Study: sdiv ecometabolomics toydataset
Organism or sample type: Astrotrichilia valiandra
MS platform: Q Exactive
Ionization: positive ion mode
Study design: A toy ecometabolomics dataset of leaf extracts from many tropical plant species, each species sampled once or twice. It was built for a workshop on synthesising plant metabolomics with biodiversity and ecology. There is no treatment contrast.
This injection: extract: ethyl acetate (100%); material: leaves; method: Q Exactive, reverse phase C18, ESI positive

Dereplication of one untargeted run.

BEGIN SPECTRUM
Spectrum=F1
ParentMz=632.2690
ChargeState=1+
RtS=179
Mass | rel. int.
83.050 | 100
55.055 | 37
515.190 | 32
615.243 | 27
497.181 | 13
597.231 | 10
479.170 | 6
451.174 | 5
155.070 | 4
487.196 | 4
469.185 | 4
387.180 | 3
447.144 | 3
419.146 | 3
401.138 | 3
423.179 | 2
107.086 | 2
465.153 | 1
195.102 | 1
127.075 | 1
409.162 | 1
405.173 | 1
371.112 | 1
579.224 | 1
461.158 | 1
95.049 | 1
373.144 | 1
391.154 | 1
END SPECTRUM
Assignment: C32H42NO12+; most likely C32H38O12 as [M+NH4]+. No structure assigned.
Fragment ions: 55.055 = C4H7+; 83.050 = C5H7O+; 497.181 = C27H29O9+ (loss of C5H13NO3)

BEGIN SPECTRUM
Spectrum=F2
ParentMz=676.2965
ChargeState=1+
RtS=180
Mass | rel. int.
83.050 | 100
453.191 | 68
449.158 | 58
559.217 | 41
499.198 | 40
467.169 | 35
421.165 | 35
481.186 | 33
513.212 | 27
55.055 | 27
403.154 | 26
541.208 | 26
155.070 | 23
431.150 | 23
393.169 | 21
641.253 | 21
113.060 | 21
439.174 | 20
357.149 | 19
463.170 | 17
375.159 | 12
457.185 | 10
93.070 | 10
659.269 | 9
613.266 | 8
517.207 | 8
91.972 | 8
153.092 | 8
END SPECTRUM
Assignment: C34H46NO13+; most likely C34H42O13 as [M+NH4]+. No structure assigned.
Fragment ions: 55.055 = C4H7+; 83.050 = C5H7O+; 93.070 = C7H9+; 113.060 = C6H9O2+; 153.092 = C9H13O2+; 155.070 = C8H11O3+; 357.149 = C24H21O3+; 375.159 = C24H23O4+; 421.165 = C25H25O6+; 453.191 = C26H29O7+; 463.170 = C19H29NO12+•; 481.186 = C27H29O8+ (loss of C7H17NO5); 499.198 = C27H31O9+ (loss of C7H15NO4); 513.212 = C28H33O9+ (loss of C6H13NO4); 517.207 = C27H33O10+ (loss of C7H13NO3); 541.208 = C29H33O10+ (loss of C5H13NO3); 559.217 = C29H35O11+ (loss of C5H11NO2); 613.266 = C33H41O11+ (loss of CH5NO2); 659.269 = C34H43O13+ (loss of NH3)

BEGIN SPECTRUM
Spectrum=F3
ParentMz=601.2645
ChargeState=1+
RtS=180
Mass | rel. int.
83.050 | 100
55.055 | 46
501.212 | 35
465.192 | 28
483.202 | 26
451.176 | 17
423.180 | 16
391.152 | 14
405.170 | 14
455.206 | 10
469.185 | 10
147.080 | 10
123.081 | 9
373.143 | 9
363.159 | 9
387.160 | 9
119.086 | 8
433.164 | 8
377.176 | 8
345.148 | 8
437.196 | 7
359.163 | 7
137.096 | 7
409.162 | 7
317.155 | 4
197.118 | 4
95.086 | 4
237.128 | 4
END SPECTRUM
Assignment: C32H41O11+; most likely C32H40O11 as [M+H]+. No structure assigned.
Fragment ions: 55.055 = C4H7+; 83.050 = C5H7O+; 119.086 = C9H11+; 123.081 = C8H11O+; 137.096 = C9H13O+; 147.080 = C10H11O+; 345.148 = C23H21O3+; 377.176 = C24H25O4+; 405.170 = C25H25O5+ (loss of C7H16O6); 423.180 = C25H27O6+ (loss of C7H14O5); 437.196 = C26H29O6+ (loss of C6H12O5); 451.176 = C26H27O7+ (loss of C6H14O4); 455.206 = C26H31O7+ (loss of C6H10O4); 465.192 = C27H29O7+ (loss of C5H12O4); 483.202 = C27H31O8+ (loss of C5H10O3); 501.212 = C27H33O9+ (loss of C5H8O2)

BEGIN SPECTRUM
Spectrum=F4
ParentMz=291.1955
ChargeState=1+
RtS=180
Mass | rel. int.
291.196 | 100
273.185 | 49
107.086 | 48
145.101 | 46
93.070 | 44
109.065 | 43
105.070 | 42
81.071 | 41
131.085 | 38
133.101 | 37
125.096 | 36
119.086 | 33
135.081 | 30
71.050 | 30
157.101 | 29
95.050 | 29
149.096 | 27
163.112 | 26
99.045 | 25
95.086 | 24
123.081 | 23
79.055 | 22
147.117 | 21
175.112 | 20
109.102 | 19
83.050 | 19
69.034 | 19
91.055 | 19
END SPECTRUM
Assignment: Ion formula probably C18H27O3+.
Fragment ions: 69.034 = C4H5O+; 71.050 = C4H7O+; 79.055 = C6H7+; 81.071 = C6H9+; 83.050 = C5H7O+; 91.055 = C7H7+; 93.070 = C7H9+ (loss of C11H18O3); 95.050 = C6H7O+ (loss of C12H20O2); 95.086 = C7H11+ (loss of C11H16O3); 99.045 = C5H7O2+ (loss of C13H20O); 105.070 = C8H9+ (loss of C10H18O3); 107.086 = C8H11+ (loss of C10H16O3); 109.065 = C7H9O+ (loss of C11H18O2); 109.102 = C8H13+ (loss of C10H14O3); 119.086 = C9H11+ (loss of C9H16O3); 123.081 = C8H11O+ (loss of C10H16O2); 125.096 = C8H13O+ (loss of C10H14O2); 131.085 = C10H11+ (loss of C8H16O3); 133.101 = C10H13+ (loss of C8H14O3); 135.081 = C9H11O+ (loss of C9H16O2); 145.101 = C11H13+ (loss of C7H14O3); 147.117 = C11H15+ (loss of C7H12O3); 149.096 = C10H13O+ (loss of C8H14O2); 157.101 = C12H13+ (loss of C6H14O3); 163.112 = C11H15O+ (loss of C7H12O2); 175.112 = C12H15O+ (loss of C6H12O2); 273.185 = C18H25O2+ (loss of H2O); 291.196 = C18H27O3+ precursor

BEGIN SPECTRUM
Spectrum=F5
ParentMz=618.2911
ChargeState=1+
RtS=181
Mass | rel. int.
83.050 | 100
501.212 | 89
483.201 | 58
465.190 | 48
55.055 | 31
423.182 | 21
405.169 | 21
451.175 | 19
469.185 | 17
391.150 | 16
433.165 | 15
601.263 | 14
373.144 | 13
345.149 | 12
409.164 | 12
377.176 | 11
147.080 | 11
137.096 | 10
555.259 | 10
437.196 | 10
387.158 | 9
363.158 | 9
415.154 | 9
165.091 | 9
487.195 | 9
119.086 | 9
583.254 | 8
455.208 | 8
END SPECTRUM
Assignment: C32H44NO11+; most likely C32H40O11 as [M+NH4]+. No structure assigned.
Fragment ions: 55.055 = C4H7+; 83.050 = C5H7O+; 119.086 = C9H11+; 137.096 = C9H13O+; 147.080 = C10H11O+; 165.091 = C10H13O2+; 377.176 = C24H25O4+; 391.150 = C16H25NO10+•; 409.164 = C24H25O6+; 423.182 = C25H27O6+ (loss of C7H17NO5); 437.196 = C26H29O6+ (loss of C6H15NO5); 455.208 = C26H31O7+ (loss of C6H13NO4); 483.201 = C27H31O8+ (loss of C5H13NO3); 501.212 = C27H33O9+ (loss of C5H11NO2); 555.259 = C31H39O9+ (loss of CH5NO2); 583.254 = C32H39O10+ (loss of H2O + NH3)

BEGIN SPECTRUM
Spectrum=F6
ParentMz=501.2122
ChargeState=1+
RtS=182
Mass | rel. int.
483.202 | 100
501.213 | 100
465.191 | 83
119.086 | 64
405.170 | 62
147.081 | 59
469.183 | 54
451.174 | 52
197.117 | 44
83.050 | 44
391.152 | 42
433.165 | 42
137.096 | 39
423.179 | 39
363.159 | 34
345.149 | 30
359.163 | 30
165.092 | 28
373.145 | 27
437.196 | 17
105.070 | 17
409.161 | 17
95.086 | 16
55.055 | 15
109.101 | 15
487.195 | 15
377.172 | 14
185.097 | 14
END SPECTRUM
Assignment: C27H33O9+; most likely C27H32O9 as [M+H]+. No structure assigned.
Fragment ions: 55.055 = C4H7+; 83.050 = C5H7O+; 95.086 = C7H11+; 105.070 = C8H9+; 109.101 = C8H13+; 119.086 = C9H11+; 137.096 = C9H13O+; 147.081 = C10H11O+; 165.092 = C10H13O2+; 185.097 = C13H13O+; 197.117 = C11H17O3+; 363.159 = C23H23O4+ (loss of C4H10O5); 373.145 = C24H21O4+ (loss of C3H12O5); 405.170 = C25H25O5+ (loss of C2H8O4); 433.165 = C26H25O6+ (loss of CH8O3); 437.196 = C26H29O6+ (loss of CH2O2 + H2O); 465.191 = C27H29O7+ (loss of 2 H2O); 483.202 = C27H31O8+ (loss of H2O); 501.213 = C27H33O9+ precursor

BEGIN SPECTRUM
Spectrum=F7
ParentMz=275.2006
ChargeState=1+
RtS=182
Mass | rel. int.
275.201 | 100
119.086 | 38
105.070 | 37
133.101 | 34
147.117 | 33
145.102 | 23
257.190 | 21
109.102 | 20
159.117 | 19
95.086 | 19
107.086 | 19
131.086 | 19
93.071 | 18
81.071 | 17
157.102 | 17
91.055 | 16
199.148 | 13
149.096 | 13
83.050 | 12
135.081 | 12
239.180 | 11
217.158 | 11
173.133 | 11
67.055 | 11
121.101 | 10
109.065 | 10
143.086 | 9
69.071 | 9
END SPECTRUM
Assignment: Ion formula C18H27O2+; adduct and structure open.
Fragment ions: 67.055 = C5H7+; 69.071 = C5H9+; 81.071 = C6H9+ (loss of C12H18O2); 83.050 = C5H7O+ (loss of C13H20O); 91.055 = C7H7+ (loss of C11H20O2); 93.071 = C7H9+ (loss of C11H18O2); 95.086 = C7H11+ (loss of C11H16O2); 105.070 = C8H9+ (loss of C10H18O2); 107.086 = C8H11+ (loss of C10H16O2); 109.065 = C7H9O+ (loss of C11H18O); 109.102 = C8H13+ (loss of C10H14O2); 119.086 = C9H11+ (loss of C9H16O2); 121.101 = C9H13+ (loss of C9H14O2); 131.086 = C10H11+ (loss of C8H16O2); 133.101 = C10H13+ (loss of C8H14O2); 135.081 = C9H11O+ (loss of C9H16O); 143.086 = C11H11+ (loss of C7H16O2); 145.102 = C11H13+ (loss of C7H14O2); 147.117 = C11H15+ (loss of C7H12O2); 149.096 = C10H13O+ (loss of C8H14O); 157.102 = C12H13+ (loss of C6H14O2); 159.117 = C12H15+ (loss of C6H12O2); 173.133 = C13H17+ (loss of C5H10O2); 199.148 = C15H19+ (loss of C3H8O2); 239.180 = C18H23+ (loss of 2 H2O); 257.190 = C18H25O+ (loss of H2O); 275.201 = C18H27O2+ precursor

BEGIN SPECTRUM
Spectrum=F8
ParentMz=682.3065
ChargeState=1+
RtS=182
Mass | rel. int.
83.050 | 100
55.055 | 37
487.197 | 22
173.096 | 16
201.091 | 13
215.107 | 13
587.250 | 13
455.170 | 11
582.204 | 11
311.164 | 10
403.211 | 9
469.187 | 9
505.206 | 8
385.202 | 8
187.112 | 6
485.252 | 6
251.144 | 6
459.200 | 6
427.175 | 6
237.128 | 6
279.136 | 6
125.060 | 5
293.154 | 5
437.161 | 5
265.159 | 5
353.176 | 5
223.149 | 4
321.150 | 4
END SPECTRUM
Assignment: C33H48NO14+; most likely C33H44O14 as [M+NH4]+. No structure assigned.
Fragment ions: 55.055 = C4H7+; 83.050 = C5H7O+; 125.060 = C7H9O2+; 173.096 = C12H13O+; 187.112 = C13H15O+; 201.091 = C13H13O2+; 215.107 = C14H15O2+; 223.149 = C17H19+; 237.128 = C17H17O+; 251.144 = C18H19O+; 265.159 = C19H21O+; 293.154 = C20H21O2+; 311.164 = C20H23O3+; 353.176 = C22H25O4+; 385.202 = C23H29O5+; 403.211 = C23H31O6+; 427.175 = C24H27O7+; 487.197 = C26H31O9+ (loss of C7H17NO5); 587.250 = C31H39O11+ (loss of C2H9NO3)
